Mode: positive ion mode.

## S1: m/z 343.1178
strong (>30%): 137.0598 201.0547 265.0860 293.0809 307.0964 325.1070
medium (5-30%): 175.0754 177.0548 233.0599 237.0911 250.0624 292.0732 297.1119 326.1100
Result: The ion is C19H19O6+. tR 3.9 min.
Annotated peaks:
- 325.1070: C19H17O5+ (H2O lost)
- 307.0964: C19H15O4+ (2 H2O lost)
- 297.1119: C18H17O4+ (CH2O2 lost)
- 293.0809: C18H13O4+ (CH6O2 lost)
- 292.0732: C18H12O4+•
- 265.0860: C17H13O3+ (C2H6O3 lost)
- 250.0624: C16H10O3+•
- 237.0911: C16H13O2+
- 233.0599: C16H9O2+
- 201.0547: C12H9O3+
- 177.0548: C10H9O3+
- 175.0754: C11H11O2+
- 137.0598: C8H9O2+

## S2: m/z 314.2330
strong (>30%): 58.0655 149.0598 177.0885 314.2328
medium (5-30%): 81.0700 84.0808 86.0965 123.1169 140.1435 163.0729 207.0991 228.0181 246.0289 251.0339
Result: The ion is C17H32NO4+. tR 4.0 min.
Annotated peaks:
- 314.2328: C17H32NO4+ precursor
- 149.0598: C9H9O2+
- 140.1435: C9H18N+
- 123.1169: C9H15+
- 86.0965: C5H12N+
- 84.0808: C5H10N+
- 81.0700: C6H9+
- 58.0655: C3H8N+

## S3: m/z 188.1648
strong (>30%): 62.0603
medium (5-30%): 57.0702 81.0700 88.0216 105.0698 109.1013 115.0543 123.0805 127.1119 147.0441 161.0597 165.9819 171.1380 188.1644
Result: C10H22NO2+; most likely C10H21NO2 as [M+H]+. No structure assigned. tR 4.1 min.
Annotated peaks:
- 188.1644: C10H22NO2+ precursor
- 171.1380: C10H19O2+ (NH3 lost)
- 127.1119: C8H15O+ (C2H7NO lost)
- 109.1013: C8H13+ (C2H9NO2 lost)
- 81.0700: C6H9+
- 62.0603: C2H8NO+
- 57.0702: C4H9+
Chance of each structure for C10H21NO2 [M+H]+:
- NAE 8:0, CCCCCCCC(=O)NCCO (0.49)
- something else (0.51)

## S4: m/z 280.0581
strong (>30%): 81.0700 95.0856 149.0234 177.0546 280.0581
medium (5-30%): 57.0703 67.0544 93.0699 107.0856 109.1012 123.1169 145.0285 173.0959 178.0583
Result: C14H11NNaO4+; most likely C14H11NO4 as [M+Na]+. No structure assigned. This ion alone may not settle the call. tR 4.3 min.
Annotated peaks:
- 280.0581: C14H11NNaO4+ precursor
- 177.0546: C10H9O3+
- 149.0234: C8H5O3+
- 145.0285: C9H5O2+
- 67.0544: C5H7+

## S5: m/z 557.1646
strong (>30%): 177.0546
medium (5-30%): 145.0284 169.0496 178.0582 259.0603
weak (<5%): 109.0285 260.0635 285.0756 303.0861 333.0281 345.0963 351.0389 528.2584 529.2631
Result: The ion is C28H29O12+. tR 4.5 min.
Annotated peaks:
- 259.0603: C14H11O5+
- 177.0546: C10H9O3+
- 169.0496: C8H9O4+
- 145.0284: C9H5O2+
- 109.0285: C6H5O2+

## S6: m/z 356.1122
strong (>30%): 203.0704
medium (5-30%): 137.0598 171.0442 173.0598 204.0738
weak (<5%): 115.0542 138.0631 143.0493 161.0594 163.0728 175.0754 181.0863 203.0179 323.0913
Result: [M+H]+ of C19H17NO6; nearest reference COc1cc(C=CC=CC(=O)Nc2ccc(O)cc2C(=O)O)ccc1O, or a close isomer. tR 4.6 min.
Annotated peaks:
- 203.0704: C12H11O3+
- 175.0754: C11H11O2+
- 171.0442: C11H7O2+
- 161.0594: C10H9O2+
- 143.0493: C10H7O+
- 115.0542: C9H7+

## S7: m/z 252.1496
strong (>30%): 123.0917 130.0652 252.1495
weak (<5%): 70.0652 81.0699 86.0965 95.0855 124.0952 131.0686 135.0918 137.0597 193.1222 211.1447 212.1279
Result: C16H18N3+; most likely C16H17N3 as [M+H]+. No structure assigned. Class: Indoles and derivatives. tR 4.8 min.
Annotated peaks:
- 252.1495: C16H18N3+ precursor
- 130.0652: C9H8N+
- 123.0917: C7H11N2+

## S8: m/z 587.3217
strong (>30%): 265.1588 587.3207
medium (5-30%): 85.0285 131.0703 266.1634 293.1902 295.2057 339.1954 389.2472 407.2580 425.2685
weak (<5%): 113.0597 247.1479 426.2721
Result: The ion is C33H47O9+. tR 5.1 min.
Annotated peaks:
- 587.3207: C33H47O9+ precursor
- 425.2685: C27H37O4+
- 407.2580: C27H35O3+
- 389.2472: C27H33O2+
- 339.1954: C22H27O3+
- 295.2057: C21H27O+
- 293.1902: C21H25O+
- 265.1588: C19H21O+
- 247.1479: C19H19+
- 131.0703: C6H11O3+
- 113.0597: C6H9O2+
- 85.0285: C4H5O2+

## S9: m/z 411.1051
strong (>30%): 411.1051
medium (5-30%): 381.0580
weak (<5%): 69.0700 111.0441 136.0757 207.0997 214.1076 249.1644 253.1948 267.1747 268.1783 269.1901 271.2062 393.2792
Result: C20H20NaO8+; most likely C20H20O8 as [M+Na]+. No structure assigned. tR 5.2 min.
Annotated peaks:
- 411.1051: C20H20NaO8+ precursor
- 381.0580: C18H14NaO8+ (C2H6 lost)
- 111.0441: C6H7O2+
- 69.0700: C5H9+

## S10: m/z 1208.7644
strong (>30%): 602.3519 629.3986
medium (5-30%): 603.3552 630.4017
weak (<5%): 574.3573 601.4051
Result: Not annotated. tR 5.3 min.

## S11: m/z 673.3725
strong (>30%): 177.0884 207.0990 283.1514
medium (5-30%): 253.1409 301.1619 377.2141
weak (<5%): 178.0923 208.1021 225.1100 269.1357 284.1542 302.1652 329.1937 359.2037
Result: Unassigned. tR 5.3 min.

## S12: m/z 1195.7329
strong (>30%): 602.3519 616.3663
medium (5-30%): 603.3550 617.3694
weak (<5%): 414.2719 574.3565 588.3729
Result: No confident match or formula. tR 5.4 min.

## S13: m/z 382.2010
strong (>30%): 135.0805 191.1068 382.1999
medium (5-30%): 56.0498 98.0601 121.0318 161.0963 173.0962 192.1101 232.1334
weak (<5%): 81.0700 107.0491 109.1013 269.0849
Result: The ion is C23H28NO4+. tR 6.2 min.
Annotated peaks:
- 382.1999: C23H28NO4+ precursor
- 232.1334: C14H18NO2+
- 191.1068: C12H15O2+
- 173.0962: C12H13O+
- 161.0963: C11H13O+
- 135.0805: C9H11O+
- 107.0491: C7H7O+
- 98.0601: C5H8NO+
- 56.0498: C3H6N+

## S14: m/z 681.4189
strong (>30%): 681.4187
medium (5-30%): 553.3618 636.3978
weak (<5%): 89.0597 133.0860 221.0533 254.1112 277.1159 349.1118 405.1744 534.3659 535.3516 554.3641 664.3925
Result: C36H58N4NaO7+; most likely C36H58N4O7 as [M+Na]+. No structure assigned. tR 7.1 min.
Annotated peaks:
- 681.4187: C36H58N4NaO7+ precursor
- 664.3925: C36H55N3NaO7+ (NH3 lost)
- 636.3978: C35H55N3NaO6+ (CH3NO lost)
- 534.3659: C31H49N3NaO3+
- 405.1744: C17H26N4NaO6+
- 349.1118: C13H18N4NaO6+
- 277.1159: C12H18N2NaO4+
- 254.1112: C9H17N3NaO4+
- 221.0533: C8H10N2NaO4+
Chance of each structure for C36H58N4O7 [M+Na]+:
- Fusaristatin A, C=C1NC(=O)C(C)C(CCC(C)C(=O)C=CC(C)=CCCC(C)CCCCCC)OC(=O)C(CCC(N)=O)NC(=O)C(C)CNC1=O (0.50)
- something else (0.50)

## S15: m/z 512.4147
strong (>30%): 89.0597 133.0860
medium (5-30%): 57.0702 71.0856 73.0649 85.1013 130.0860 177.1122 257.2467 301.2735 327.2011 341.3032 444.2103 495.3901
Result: The ion is C26H58NO8+. Class: Organooxygen compounds. tR 7.3 min.
Annotated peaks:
- 495.3901: C26H55O8+ (NH3 lost)
- 327.2011: C14H31O8+
- 257.2467: C16H33O2+
- 177.1122: C8H17O4+
- 133.0860: C6H13O3+
- 89.0597: C4H9O2+
- 85.1013: C6H13+
- 73.0649: C4H9O+
- 71.0856: C5H11+
- 57.0702: C4H9+

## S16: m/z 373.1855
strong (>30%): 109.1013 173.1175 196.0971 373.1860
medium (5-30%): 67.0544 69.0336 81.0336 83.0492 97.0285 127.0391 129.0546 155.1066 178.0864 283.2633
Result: The ion is C18H29O8+. tR 7.4 min.
Annotated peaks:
- 373.1860: C18H29O8+ precursor
- 173.1175: C9H17O3+
- 155.1066: C9H15O2+
- 129.0546: C6H9O3+
- 127.0391: C6H7O3+
- 109.1013: C8H13+
- 97.0285: C5H5O2+
- 83.0492: C5H7O+
- 81.0336: C5H5O+
- 69.0336: C4H5O+
- 67.0544: C5H7+

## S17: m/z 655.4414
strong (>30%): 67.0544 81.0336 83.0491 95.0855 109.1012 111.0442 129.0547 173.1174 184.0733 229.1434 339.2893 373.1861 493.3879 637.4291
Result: C36H63O10+ fits the precursor and fragments; [M+H]+ of C36H62O10. Structure not assigned. tR 7.5 min.
Annotated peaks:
- 637.4291: C36H61O9+ (H2O lost)
- 493.3879: C30H53O5+
- 373.1861: C18H29O8+
- 339.2893: C21H39O3+
- 229.1434: C12H21O4+
- 184.0733: C9H12O4+•
- 173.1174: C9H17O3+
- 129.0547: C6H9O3+
- 111.0442: C6H7O2+
- 109.1012: C8H13+
- 95.0855: C7H11+
- 83.0491: C5H7O+
- 81.0336: C5H5O+
- 67.0544: C5H7+

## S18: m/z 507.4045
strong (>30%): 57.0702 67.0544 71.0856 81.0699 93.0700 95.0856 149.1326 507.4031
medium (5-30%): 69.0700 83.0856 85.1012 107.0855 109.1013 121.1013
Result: The ion is C31H55O5+. tR 7.8 min.
Annotated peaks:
- 507.4031: C31H55O5+ precursor
- 149.1326: C11H17+
- 121.1013: C9H13+
- 109.1013: C8H13+
- 107.0855: C8H11+
- 95.0856: C7H11+
- 93.0700: C7H9+
- 85.1012: C6H13+
- 83.0856: C6H11+
- 81.0699: C6H9+
- 71.0856: C5H11+
- 69.0700: C5H9+
- 67.0544: C5H7+
- 57.0702: C4H9+

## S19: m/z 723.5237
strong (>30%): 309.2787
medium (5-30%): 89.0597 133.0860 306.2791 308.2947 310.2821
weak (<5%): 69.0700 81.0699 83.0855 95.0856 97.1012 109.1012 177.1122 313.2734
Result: The ion is C38H75O12+. Class: Fatty Acyls. tR 8.4 min.
Annotated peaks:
- 309.2787: C20H37O2+
- 133.0860: C6H13O3+
- 89.0597: C4H9O2+

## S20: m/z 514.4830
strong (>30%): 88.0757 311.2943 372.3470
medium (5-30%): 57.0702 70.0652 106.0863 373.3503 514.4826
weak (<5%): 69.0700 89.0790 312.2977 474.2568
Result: Best ion formula, uncertain: C31H64NO4+. This ion alone may not settle the call. tR 8.8 min.
Annotated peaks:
- 514.4826: C31H64NO4+ precursor
- 372.3470: C22H46NO3+
- 311.2943: C20H39O2+
- 106.0863: C4H12NO2+
- 88.0757: C4H10NO+
- 70.0652: C4H8N+
- 57.0702: C4H9+

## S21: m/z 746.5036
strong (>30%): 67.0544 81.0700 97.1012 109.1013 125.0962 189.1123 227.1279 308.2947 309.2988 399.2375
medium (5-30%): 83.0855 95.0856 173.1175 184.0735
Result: The ion is C39H72NO12+. tR 8.9 min.
Annotated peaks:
- 399.2375: C21H35O7+
- 308.2947: C20H38NO+
- 227.1279: C12H19O4+
- 189.1123: C9H17O4+
- 184.0735: C9H12O4+•
- 173.1175: C9H17O3+
- 125.0962: C8H13O+
- 109.1013: C8H13+
- 97.1012: C7H13+
- 95.0856: C7H11+
- 83.0855: C6H11+
- 81.0700: C6H9+
- 67.0544: C5H7+

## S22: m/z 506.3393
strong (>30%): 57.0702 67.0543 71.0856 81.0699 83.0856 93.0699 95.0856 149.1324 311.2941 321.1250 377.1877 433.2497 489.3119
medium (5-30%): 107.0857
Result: The ion is C29H49NO4P+. This ion alone may not settle the call. tR 9.4 min.
Annotated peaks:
- 489.3119: C29H46O4P+ (NH3 lost)
- 433.2497: C25H38O4P+ (C4H11N lost)
- 377.1877: C21H30O4P+
- 321.1250: C17H22O4P+
- 149.1324: C11H17+
- 107.0857: C8H11+
- 95.0856: C7H11+
- 93.0699: C7H9+
- 83.0856: C6H11+
- 81.0699: C6H9+
- 71.0856: C5H11+
- 67.0543: C5H7+
- 57.0702: C4H9+

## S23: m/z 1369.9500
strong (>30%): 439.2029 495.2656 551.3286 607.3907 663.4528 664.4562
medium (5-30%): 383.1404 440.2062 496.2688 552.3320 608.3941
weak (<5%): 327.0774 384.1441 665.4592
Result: No annotation. tR 11.2 min.

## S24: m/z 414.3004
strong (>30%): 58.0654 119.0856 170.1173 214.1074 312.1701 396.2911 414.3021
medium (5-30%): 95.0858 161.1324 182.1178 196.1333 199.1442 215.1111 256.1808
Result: C26H40NO3+; most likely C26H39NO3 as [M+H]+. No structure assigned. tR 12.2 min.
Annotated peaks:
- 414.3021: C26H40NO3+ precursor
- 396.2911: C26H38NO2+ (H2O lost)
- 196.1333: C11H18NO2+
- 182.1178: C10H16NO2+
- 170.1173: C9H16NO2+
- 161.1324: C12H17+
- 119.0856: C9H11+
- 95.0858: C7H11+
- 58.0654: C3H8N+
Chance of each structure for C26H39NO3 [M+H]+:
- CC=C(C)C1C=CC2CC(C)CC(C)C2C1C(O)=C1C(=O)C(C(C)CC)N(C)C1=O (0.08)
- Trichobotrysin E, CC=C(C)C1C(C)=CC2CCCC(C)C2C1C(O)=C1C(=O)C(C(C)CC)N(C)C1=O (0.08)
- something else (0.84)

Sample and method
MS platform: Q Exactive
Run type: medium control
Extract: ethyl acetate
Time: 3 weeks
Material: fungal culture extract
Method: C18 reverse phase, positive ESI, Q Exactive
Study: Chemical and Genetic Fungal Diversity
Keywords: LCMS, ALTERNARIA
